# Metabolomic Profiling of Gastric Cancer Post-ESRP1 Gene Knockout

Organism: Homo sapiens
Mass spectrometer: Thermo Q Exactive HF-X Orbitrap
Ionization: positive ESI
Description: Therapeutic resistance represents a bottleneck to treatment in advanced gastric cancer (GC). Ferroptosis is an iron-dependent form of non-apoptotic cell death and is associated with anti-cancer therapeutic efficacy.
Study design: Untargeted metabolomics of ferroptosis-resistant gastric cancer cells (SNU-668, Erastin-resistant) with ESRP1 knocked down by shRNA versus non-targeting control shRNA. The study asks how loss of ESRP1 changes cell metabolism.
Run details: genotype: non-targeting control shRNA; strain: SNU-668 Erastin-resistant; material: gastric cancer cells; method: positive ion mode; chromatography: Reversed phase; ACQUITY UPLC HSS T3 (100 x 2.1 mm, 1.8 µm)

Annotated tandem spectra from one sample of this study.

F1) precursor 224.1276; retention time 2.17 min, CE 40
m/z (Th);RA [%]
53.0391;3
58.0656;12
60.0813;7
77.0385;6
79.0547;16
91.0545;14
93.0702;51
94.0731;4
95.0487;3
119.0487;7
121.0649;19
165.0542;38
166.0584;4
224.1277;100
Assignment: Composition C12H18NO3+; not identified further. Confidence 1.00.
Possible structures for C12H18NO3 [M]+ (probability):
- tyrosine betaine, C[N+](C)(C)C(Cc1ccc(O)cc1)C(=O)O: 10%
- C[N+](C)(C)CC(OC(=O)O)c1ccccc1 (in silico): 5%
- other: 85%
Assigned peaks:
- m/z 53.0391 C4H5+
- m/z 58.0656 C3H8N+
- m/z 60.0813 C3H10N+
- m/z 77.0385 C6H5+
- m/z 79.0547 C6H7+
- m/z 91.0545 C7H7+
- m/z 93.0702 C7H9+
- m/z 95.0487 C6H7O+
- m/z 119.0487 C8H7O+
- m/z 121.0649 C8H9O+
- m/z 165.0542 C9H9O3+ (loss of C3H9N)
- m/z 224.1277 C12H18NO3+ (precursor)

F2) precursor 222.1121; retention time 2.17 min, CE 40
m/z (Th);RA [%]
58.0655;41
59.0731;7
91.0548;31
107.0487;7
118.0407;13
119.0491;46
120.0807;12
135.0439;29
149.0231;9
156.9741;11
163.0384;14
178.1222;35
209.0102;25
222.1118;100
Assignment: Composition C12H16NO3+; not identified further. Confidence 1.00.
Possible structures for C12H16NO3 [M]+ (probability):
- C[N+](C)(C)CC(=O)c1ccc(C(=O)O)cc1 (in silico): 14%
- C[N+](C)(C)C(C(=O)O)C(=O)c1ccccc1 (in silico): 3%
- other: 83%
Assigned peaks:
- m/z 58.0655 C3H8N+
- m/z 91.0548 C7H7+
- m/z 107.0487 C7H7O+
- m/z 118.0407 C8H6O+•
- m/z 119.0491 C8H7O+
- m/z 120.0807 C8H10N+
- m/z 135.0439 C8H7O2+ (loss of C4H9NO)
- m/z 149.0231 C8H5O3+ (loss of C4H11N)
- m/z 163.0384 C9H7O3+ (loss of C3H9N)
- m/z 178.1222 C11H16NO+ (loss of CO2)
- m/z 222.1118 C12H16NO3+ (precursor)

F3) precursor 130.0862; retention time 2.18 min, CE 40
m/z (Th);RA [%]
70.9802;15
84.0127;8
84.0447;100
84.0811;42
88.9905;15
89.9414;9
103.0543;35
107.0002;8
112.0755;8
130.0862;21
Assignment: Composition C6H12NO2+; not identified further. Confidence 0.99.
Possible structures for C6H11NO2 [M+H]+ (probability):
- Isonipecotic acid, O=C(O)C1CCNCC1: 10%
- other: 90%
Assigned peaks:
- m/z 84.0447 C4H6NO+ (loss of C2H6O)
- m/z 84.0811 C5H10N+ (loss of CH2O2)
- m/z 112.0755 C6H10NO+ (loss of H2O)
- m/z 130.0862 C6H12NO2+ (precursor)
